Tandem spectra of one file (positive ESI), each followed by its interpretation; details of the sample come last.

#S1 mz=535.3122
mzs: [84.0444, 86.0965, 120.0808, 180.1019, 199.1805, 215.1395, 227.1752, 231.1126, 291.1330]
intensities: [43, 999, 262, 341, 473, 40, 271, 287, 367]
assignment: ["C4H6NO+", "C5H12N+", "C8H10N+", "C10H14NO2+", "C11H23N2O+", "C10H19N2O3+", "C12H23N2O2+", "C13H15N2O2+", "C15H19N2O4+"]
Interpretation: Composition C27H43N4O7+; not identified further. Confidence 0.99. Observed at 3.8 min.

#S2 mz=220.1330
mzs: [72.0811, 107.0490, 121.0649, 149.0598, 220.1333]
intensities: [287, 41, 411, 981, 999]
assignment: ["C4H10N+ loss of C9H8O2", "C7H7O+ loss of C6H11NO", "C8H9O+ loss of C5H9NO", "C9H9O2+ loss of C4H9N", "C13H18NO2+ (precursor)"]
Interpretation: Composition C13H18NO2+; not identified further. Confidence 1.00. Observed at 3.5 min.

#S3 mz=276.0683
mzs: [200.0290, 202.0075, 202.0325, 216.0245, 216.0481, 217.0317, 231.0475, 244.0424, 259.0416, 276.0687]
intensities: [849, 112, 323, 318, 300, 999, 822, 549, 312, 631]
assignment: ["C12H8OS+•", "C11H6O2S+•", "C11H8NOS+ loss of C3H6O2", "C12H8O2S+•", "C12H10NOS+ loss of C2H4O2", "C12H9O2S+ loss of C2H5NO", "C13H11O2S+ loss of CH3NO", "C13H10NO2S+ loss of CH4O", "C14H11O3S+ loss of NH3", "C14H14NO3S+ (precursor)"]
Interpretation: Composition C14H14NO3S+; not identified further. Confidence 0.97. Observed at 4.2 min.

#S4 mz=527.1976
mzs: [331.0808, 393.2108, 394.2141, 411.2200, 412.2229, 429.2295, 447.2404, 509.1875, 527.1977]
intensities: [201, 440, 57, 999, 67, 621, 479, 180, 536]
assignment: ["C18H16FO3S+ loss of C6H12N8", null, null, null, null, null, "C24H28FN8+ loss of SO3", "C24H26FN8O2S+ loss of H2O", "C24H28FN8O3S+ (precursor)"]
Interpretation: The ion is best explained as C24H28FN8O3S+. Observed at 4.3 min.

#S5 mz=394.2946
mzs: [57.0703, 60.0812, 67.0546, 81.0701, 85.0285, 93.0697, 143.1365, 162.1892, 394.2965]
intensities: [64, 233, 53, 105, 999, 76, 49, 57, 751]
assignment: ["C4H9+", "C3H10N+", "C5H7+", "C6H9+", "C4H5O2+", "C7H9+", null, null, "C23H40NO4+ (precursor)"]
Interpretation: Composition C23H40NO4+; not identified further. Confidence 1.00. Observed at 5.7 min.

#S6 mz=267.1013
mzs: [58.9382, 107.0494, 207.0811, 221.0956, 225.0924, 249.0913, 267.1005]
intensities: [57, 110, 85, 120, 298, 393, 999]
assignment: [null, "C7H7O+ loss of C10H8O2", "C15H11O+ loss of C2H4O2", "C16H13O+ loss of CH2O2", null, "C17H13O2+ loss of H2O", "C17H15O3+ (precursor)"]
Interpretation: Composition C17H15O3+; not identified further. Confidence 1.00. Observed at 3.4 min.

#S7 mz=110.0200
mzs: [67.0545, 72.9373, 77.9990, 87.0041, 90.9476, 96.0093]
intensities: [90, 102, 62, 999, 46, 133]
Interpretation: Unknown. Observed at 5.9 min.

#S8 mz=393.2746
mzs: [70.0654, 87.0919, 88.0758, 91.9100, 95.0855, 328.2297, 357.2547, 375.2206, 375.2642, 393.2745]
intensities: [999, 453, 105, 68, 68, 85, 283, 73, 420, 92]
assignment: ["C4H8N+", "C4H11N2+", "C4H10NO+", null, "C7H11+", null, "C22H33N2O2+ loss of 2 H2O", null, "C22H35N2O3+ loss of H2O", "C22H37N2O4+ (precursor)"]
Interpretation: Ion C22H37N2O4+, likely [M+H]+ of C22H36N2O4; structure open. Confidence 0.81. Observed at 4.2 min.

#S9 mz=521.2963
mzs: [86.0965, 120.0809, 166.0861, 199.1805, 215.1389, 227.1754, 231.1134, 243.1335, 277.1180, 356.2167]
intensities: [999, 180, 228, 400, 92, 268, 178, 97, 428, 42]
assignment: ["C5H12N+", "C8H10N+", "C9H12NO2+", "C11H23N2O+", "C10H19N2O3+", "C12H23N2O2+", "C13H15N2O2+", "C11H19N2O4+", "C14H17N2O4+", "C17H30N3O5+ loss of C9H11NO2"]
Interpretation: Ion C26H41N4O7+, likely [M+H]+ of C26H40N4O7; structure open. Confidence 0.99. Observed at 3.4 min.
Candidates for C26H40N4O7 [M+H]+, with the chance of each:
  CCC(C)C(N)C(=O)NC(C(=O)NC(CCC(=O)O)C(=O)NC(Cc1ccccc1)C(=O)O)C(C)CC (in silico) 0.11
  CCC(C)C(N)C(=O)NC(CC(C)C)C(=O)NC(CCC(=O)O)C(=O)NC(Cc1ccccc1)C(=O)O (in silico) 0.04
  CCC(C)C(NC(=O)C(N)CC(C)C)C(=O)NC(CCC(=O)O)C(=O)NC(Cc1ccccc1)C(=O)O (in silico) 0.04
  not listed 0.81

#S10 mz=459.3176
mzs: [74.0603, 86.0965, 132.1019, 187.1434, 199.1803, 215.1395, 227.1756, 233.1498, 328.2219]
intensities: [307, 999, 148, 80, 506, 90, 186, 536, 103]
assignment: ["C3H8NO+", "C5H12N+", "C6H14NO2+", "C9H19N2O2+", "C11H23N2O+", "C10H19N2O3+", "C12H23N2O2+", "C10H21N2O4+", "C16H30N3O4+ loss of C6H13NO2"]
Interpretation: Ion C22H43N4O6+, likely [M+H]+ of C22H42N4O6; structure open. Confidence 0.99. Observed at 3.3 min.

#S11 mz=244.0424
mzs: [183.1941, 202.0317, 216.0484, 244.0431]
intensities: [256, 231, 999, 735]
assignment: [null, "C11H8NOS+ loss of C2H2O", "C12H10NOS+ loss of CO", "C13H10NO2S+ (precursor)"]
Interpretation: Composition C13H10NO2S+; not identified further. Confidence 0.93. Observed at 4.2 min.

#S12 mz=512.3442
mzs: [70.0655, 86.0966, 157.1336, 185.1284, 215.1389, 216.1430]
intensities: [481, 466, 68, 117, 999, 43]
assignment: ["C4H8N+", "C5H12N+", "C8H17N2O+", "C9H17N2O2+", "C10H19N2O3+", null]
Interpretation: Composition C25H46N5O6+; not identified further. Confidence 0.99. Observed at 3.3 min.

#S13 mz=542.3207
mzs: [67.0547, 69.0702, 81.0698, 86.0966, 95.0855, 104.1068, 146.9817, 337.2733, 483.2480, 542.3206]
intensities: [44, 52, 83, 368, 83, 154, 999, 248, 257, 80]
assignment: ["C5H7+", "C5H9+", "C6H9+", "C5H12N+", "C7H11+", "C5H14NO+", "C2H5NaO4P+", "C21H37O3+", "C23H41NaO7P+ loss of C3H9N", "C26H50NNaO7P+ (precursor)"]
Interpretation: Ion C26H50NNaO7P+, likely [M+Na]+ of C26H50NO7P; structure open. Confidence 0.96. Observed at 5.9 min.

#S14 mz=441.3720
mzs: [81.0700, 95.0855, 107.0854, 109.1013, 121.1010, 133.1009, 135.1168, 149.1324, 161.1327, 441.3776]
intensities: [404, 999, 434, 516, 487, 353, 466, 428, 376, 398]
assignment: ["C6H9+", "C7H11+", "C8H11+", "C8H13+", "C9H13+", "C10H13+", "C10H15+", "C11H17+", "C12H17+", "C30H49O2+ (precursor)"]
Interpretation: Composition C30H49O2+; not identified further. Confidence 1.00. Observed at 5.1 min.

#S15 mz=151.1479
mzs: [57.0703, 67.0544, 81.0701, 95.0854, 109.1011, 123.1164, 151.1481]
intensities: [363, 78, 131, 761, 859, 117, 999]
assignment: ["C4H9+ loss of C7H10", "C5H7+ loss of C6H12", "C6H9+ loss of C5H10", "C7H11+ loss of C4H8", "C8H13+ loss of C3H6", "C9H15+ loss of C2H4", "C11H19+ (precursor)"]
Interpretation: Composition C11H19+; not identified further. Confidence 1.00. Observed at 4.8 min.

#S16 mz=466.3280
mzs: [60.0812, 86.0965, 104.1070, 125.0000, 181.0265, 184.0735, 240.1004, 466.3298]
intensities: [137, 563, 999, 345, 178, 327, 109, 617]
assignment: ["C3H10N+", "C5H12N+", "C5H14NO+", "C2H6O4P+", "C5H10O5P+", "C5H15NO4P+", "C8H19NO5P+", "C23H49NO6P+ (precursor)"]
Interpretation: [M+H]+ of LPC O-15:1, C23H48NO6P. Confidence 0.99. Observed at 6.1 min.

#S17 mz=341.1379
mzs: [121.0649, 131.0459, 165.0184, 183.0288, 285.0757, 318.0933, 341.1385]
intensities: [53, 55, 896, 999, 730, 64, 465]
assignment: ["C8H9O+", null, "C8H5O4+ loss of C12H16O", "C8H7O5+ loss of C12H14", "C16H13O5+ loss of C4H8", null, "C20H21O5+ (precursor)"]
Interpretation: Composition C20H21O5+; not identified further. Confidence 1.00. Observed at 5.3 min.

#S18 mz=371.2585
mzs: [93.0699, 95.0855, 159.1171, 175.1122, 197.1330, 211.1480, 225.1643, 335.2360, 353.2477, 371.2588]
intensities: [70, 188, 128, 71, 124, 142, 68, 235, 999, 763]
assignment: ["C7H9+", "C7H11+", "C12H15+", "C12H15O+ loss of C12H20O2", "C15H17+ loss of C9H18O3", "C16H19+ loss of C8H16O3", "C17H21+ loss of C7H14O3", "C24H31O+ loss of 2 H2O", "C24H33O2+ loss of H2O", "C24H35O3+ (precursor)"]
Interpretation: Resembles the [M+H]+ spectrum of 9-acetyl-17-hydroxy-10,14-dimethyl-20-oxahexacyclo[11.9.0.0<2,10>.0<4,9>.0<14, 19>.0<19,21>]docosane (CC(=O)C12CCCCC1CC1C3CC4OC45CC(O)CCC5(C)C3CCC12C, m/z 387.2894); the precursor differs by -CH4. 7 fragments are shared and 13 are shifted. Ion C24H35O3+, neutral C24H34O3. The formula is firmer than the structure. Observed at 3.9 min.

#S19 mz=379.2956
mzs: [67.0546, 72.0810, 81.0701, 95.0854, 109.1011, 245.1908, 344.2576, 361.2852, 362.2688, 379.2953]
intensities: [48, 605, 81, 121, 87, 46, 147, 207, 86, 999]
assignment: ["C5H7+", "C4H10N+", "C6H9+", "C7H11+", "C8H13+", "C17H25O+ loss of C5H14N2O2", "C22H34NO2+ loss of H2O + NH3", "C22H37N2O2+ loss of H2O", "C22H36NO3+ loss of NH3", "C22H39N2O3+ (precursor)"]
Interpretation: Ion C22H39N2O3+, likely [M+H]+ of C22H38N2O3; structure open. Confidence 0.80. Observed at 4.5 min.

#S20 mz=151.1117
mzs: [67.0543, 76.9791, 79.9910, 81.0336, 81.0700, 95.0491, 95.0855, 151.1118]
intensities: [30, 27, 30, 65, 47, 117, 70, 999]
assignment: ["C5H7+ loss of C5H8O", null, null, "C5H5O+ loss of C5H10", "C6H9+ loss of C4H6O", "C6H7O+ loss of C4H8", "C7H11+ loss of C3H4O", "C10H15O+ (precursor)"]
Interpretation: Composition C10H15O+; not identified further. Confidence 1.00. Observed at 5.6 min.
Candidates, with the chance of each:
  (5-pentylfuran-2-yl)methanol, CCCCCc1ccc(CO)o1 as [M+H-H2O]+ 0.10
  C#CC(=O)C=CCCCCC as [M+H]+ (in silico) 0.03
  not listed 0.87

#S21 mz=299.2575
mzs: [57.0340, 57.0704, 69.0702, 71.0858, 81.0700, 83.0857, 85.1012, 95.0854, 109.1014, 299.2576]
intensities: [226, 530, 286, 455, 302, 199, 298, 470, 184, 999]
assignment: ["C3H5O+", "C4H9+", "C5H9+", "C5H11+", "C6H9+", "C6H11+", "C6H13+", "C7H11+", "C8H13+ loss of C10H22O3", "C18H35O3+ (precursor)"]
Interpretation: Composition C18H35O3+; not identified further. Confidence 1.00. Observed at 5.7 min.

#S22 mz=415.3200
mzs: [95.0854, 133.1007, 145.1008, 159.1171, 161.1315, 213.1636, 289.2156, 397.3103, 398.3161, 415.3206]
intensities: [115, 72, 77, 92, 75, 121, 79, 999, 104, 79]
assignment: ["C7H11+", "C10H13+", "C11H13+", "C12H15+", null, "C16H21+", "C19H29O2+ loss of C8H14O", "C27H41O2+ loss of H2O", null, "C27H43O3+ (precursor)"]
Interpretation: Composition C27H43O3+; not identified further. Confidence 1.00. Observed at 5.0 min.

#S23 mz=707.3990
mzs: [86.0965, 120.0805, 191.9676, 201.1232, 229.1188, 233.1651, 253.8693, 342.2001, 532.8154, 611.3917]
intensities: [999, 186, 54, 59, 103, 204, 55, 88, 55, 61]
assignment: ["C5H12N+", "C8H10N+", null, "C9H17N2O3+", null, "C14H21N2O+", null, null, null, null]
Interpretation: Ion C34H55N6O10+, likely [M+H]+ of C34H54N6O10; structure open. Likely class: Carboxylic acids and derivatives. Confidence 0.94. Observed at 3.7 min.

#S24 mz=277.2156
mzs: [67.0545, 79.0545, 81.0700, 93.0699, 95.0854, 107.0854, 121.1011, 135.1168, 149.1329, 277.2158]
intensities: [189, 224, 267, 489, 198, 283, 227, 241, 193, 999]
assignment: ["C5H7+", "C6H7+ loss of C12H22O2", "C6H9+ loss of C12H20O2", "C7H9+ loss of C11H20O2", "C7H11+ loss of C11H18O2", "C8H11+ loss of C10H18O2", "C9H13+ loss of C9H16O2", "C10H15+ loss of C8H14O2", "C11H17+ loss of C7H12O2", "C18H29O2+ (precursor)"]
Interpretation: FA 18:3;O, C18H30O3, [M+H-H2O]+ (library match). Observed at 5.7 min.

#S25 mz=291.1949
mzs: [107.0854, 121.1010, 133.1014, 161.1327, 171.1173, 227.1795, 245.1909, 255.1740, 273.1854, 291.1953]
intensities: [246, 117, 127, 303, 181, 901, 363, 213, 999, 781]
assignment: ["C8H11+ loss of C10H16O3", "C9H13+ loss of C9H14O3", "C10H13+ loss of C8H14O3", "C12H17+ loss of C6H10O3", "C13H15+ loss of C5H12O3", "C17H23+ loss of CH2O2 + H2O", "C17H25O+ loss of CH2O2", "C18H23O+ loss of 2 H2O", "C18H25O2+ loss of H2O", "C18H27O3+ (precursor)"]
Interpretation: Ion C18H27O3+, likely [M+H]+ of C18H26O3; structure open. Confidence 0.94. Observed at 5.0 min.

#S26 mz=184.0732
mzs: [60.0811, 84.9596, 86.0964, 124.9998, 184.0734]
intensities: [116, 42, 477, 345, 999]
assignment: ["C3H10N+ loss of C2H5O4P", null, "C5H12N+ loss of H3PO4", "C2H6O4P+ loss of C3H9N", "C5H15NO4P+ (precursor)"]
Interpretation: Composition C5H15NO4P+; not identified further. May be an in-source fragment. Confidence 1.00. Observed at 3.8 min.

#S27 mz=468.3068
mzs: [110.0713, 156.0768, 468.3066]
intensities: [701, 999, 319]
assignment: ["C5H8N3+", "C6H10N3O2+", "C24H42N3O6+ (precursor)"]
Interpretation: Composition C24H42N3O6+; not identified further. Confidence 1.00. Observed at 3.6 min.

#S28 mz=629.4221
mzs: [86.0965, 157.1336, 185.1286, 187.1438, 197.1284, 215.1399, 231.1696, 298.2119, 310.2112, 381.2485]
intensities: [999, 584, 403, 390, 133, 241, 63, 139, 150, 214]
assignment: ["C5H12N+", "C8H17N2O+", "C9H17N2O2+", "C9H19N2O2+", "C10H17N2O2+", "C10H19N2O3+", "C11H23N2O3+", "C15H28N3O3+", null, null]
Interpretation: Ion C30H57N6O8+, likely [M+H]+ of C30H56N6O8; structure open. Confidence 0.98. Observed at 3.6 min.

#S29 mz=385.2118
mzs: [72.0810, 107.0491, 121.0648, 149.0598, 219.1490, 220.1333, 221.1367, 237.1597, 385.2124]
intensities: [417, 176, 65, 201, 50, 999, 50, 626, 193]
assignment: ["C4H10N+", "C7H7O+", "C8H9O+", "C9H9O2+", "C13H19N2O+ loss of C9H10O3", "C13H18NO2+ loss of C9H11NO2", null, "C13H21N2O2+ loss of C9H8O2", "C22H29N2O4+ (precursor)"]
Interpretation: Composition C22H29N2O4+; not identified further. Confidence 0.98. Observed at 3.4 min.

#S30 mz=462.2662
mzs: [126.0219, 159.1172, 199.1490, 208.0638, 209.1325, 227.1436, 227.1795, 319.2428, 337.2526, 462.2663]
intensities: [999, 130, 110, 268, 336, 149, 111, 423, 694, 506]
assignment: ["C2H8NO3S+", "C12H15+", "C15H19+", "C7H14NO4S+", "C16H17+", "C16H19O+", "C17H23+", "C24H31+ loss of C2H9NO4S", "C24H33O+ loss of C2H7NO3S", "C26H40NO4S+ (precursor)"]
Interpretation: Best ion formula, uncertain: C26H40NO4S+. Confidence 0.64. Observed at 5.9 min.

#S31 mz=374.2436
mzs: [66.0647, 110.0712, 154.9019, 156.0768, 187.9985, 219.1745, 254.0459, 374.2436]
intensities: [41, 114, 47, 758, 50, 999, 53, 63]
assignment: [null, "C5H8N3+", null, "C6H10N3O2+", null, "C15H23O+ loss of C6H9N3O2", null, "C21H32N3O3+ (precursor)"]
Interpretation: Ion C21H32N3O3+, likely [M+H]+ of C21H31N3O3; structure open. Confidence 0.97. Observed at 3.7 min.
Candidates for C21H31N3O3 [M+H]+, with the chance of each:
  CC(C)(C)c1cc(CNC(Cc2cnc[nH]2)C(=O)O)cc(C(C)(C)C)c1O (in silico) 0.20
  not listed 0.80

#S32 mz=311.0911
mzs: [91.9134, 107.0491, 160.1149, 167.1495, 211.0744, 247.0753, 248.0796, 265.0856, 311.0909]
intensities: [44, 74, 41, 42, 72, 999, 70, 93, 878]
assignment: [null, "C7H7O+", null, null, "C14H11O2+ loss of C4H4O3", "C17H11O2+ loss of CH2O2 + H2O", null, "C17H13O3+ loss of CH2O2", "C18H15O5+ (precursor)"]
Interpretation: Composition C18H15O5+; not identified further. Confidence 1.00. Observed at 3.2 min.

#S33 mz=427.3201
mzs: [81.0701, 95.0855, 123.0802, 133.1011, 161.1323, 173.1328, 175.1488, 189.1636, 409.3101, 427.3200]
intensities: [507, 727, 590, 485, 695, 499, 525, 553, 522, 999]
assignment: ["C6H9+", "C7H11+", "C8H11O+", "C10H13+", "C12H17+", "C13H17+", "C13H19+", "C14H21+", "C28H41O2+ loss of H2O", "C28H43O3+ (precursor)"]
Interpretation: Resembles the [M+H]+ spectrum of a known compound (COC(=O)C1(C)CCC2(C)CCC3(C)C(=C2C1)CC(=O)C1C2(C)CCC(=O)C(C)(C)C2CCC13C, m/z 483.3469); the precursor differs by -C3H4O. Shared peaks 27, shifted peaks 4. Ion C28H43O3+, neutral C28H42O3. The formula is firmer than the structure. Observed at 5.0 min.

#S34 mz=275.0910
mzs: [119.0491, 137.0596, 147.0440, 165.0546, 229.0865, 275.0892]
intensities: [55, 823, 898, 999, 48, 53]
assignment: ["C8H7O+ loss of C7H8O4", "C8H9O2+ loss of C7H6O3", "C9H7O2+ loss of C6H8O3", "C9H9O3+ loss of C6H6O2", "C14H13O3+ loss of CH2O2", "C15H15O5+ (precursor)"]
Interpretation: Ion C15H15O5+, likely [M+H]+ of C15H14O5; structure open. Likely class: Stilbenes. Confidence 0.98. Observed at 4.0 min.
Candidates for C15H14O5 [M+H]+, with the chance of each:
  1,2-bis(3,4-dihydroxyphenyl)propan-1-one, CC(C(=O)c1ccc(O)c(O)c1)c1ccc(O)c(O)c1 0.18
  not listed 0.82

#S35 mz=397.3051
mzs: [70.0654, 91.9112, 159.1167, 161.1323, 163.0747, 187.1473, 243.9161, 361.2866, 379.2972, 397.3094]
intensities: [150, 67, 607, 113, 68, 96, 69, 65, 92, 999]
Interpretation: Unknown. Observed at 4.8 min.

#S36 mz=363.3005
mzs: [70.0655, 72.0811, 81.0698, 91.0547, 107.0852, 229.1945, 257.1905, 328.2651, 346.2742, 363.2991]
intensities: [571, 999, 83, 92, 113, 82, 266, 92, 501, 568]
assignment: ["C4H8N+", "C4H10N+", "C6H9+", "C7H7+", "C8H11+", "C17H25+ loss of C5H14N2O2", null, null, "C22H36NO2+ loss of NH3", "C22H39N2O2+ (precursor)"]
Interpretation: Best ion formula, uncertain: C22H39N2O2+. Confidence 0.76. Observed at 4.8 min.

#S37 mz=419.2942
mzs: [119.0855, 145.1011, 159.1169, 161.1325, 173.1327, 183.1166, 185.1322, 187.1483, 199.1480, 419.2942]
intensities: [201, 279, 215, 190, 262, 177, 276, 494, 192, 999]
assignment: ["C9H11+", "C11H13+", "C12H15+", "C12H17+", "C13H17+", "C14H15+", "C14H17+", "C14H19+", "C15H19+", "C29H39O2+ (precursor)"]
Interpretation: Composition C29H39O2+; not identified further. Confidence 0.91. Observed at 5.4 min.

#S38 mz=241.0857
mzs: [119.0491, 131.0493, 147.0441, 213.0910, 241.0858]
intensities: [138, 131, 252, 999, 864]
assignment: ["C8H7O+ loss of C7H6O2", "C9H7O+ loss of C6H6O2", "C9H7O2+ loss of C6H6O", "C14H13O2+ loss of CO", "C15H13O3+ (precursor)"]
Interpretation: Composition C15H13O3+; not identified further. Confidence 1.00. Observed at 4.4 min.
Candidates, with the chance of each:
  Phenoxodiol, Oc1ccc(C2=Cc3ccc(O)cc3OC2)cc1 as [M+H]+ 0.23
  2,2-bis(4-hydroxyphenyl)propanoic acid, CC(C(=O)O)(c1ccc(O)cc1)c1ccc(O)cc1 as [M+H-H2O]+ 0.10
  C=C(C(=O)c1ccc(O)cc1)c1ccc(O)cc1 as [M+H]+ (in silico) 0.07
  O-Desmethylangolensin, CC(C(=O)c1ccc(O)cc1O)c1ccc(O)cc1 as [M+H-H2O]+ 0.06
  not listed 0.54

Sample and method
Organism or sample type: Mus musculus
Instrument: Q Exactive
Material: feces
Treatment: vehicle (borate-buffered saline)
Latitude and longitude as deposited: 40.10 N, 107.25 W
Method: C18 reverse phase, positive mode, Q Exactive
Strain: C57BL/6N
Social defeat: SD
Setting: chronic disruption of rhythms
Time: day 62
Title: ONR Primary - Stool
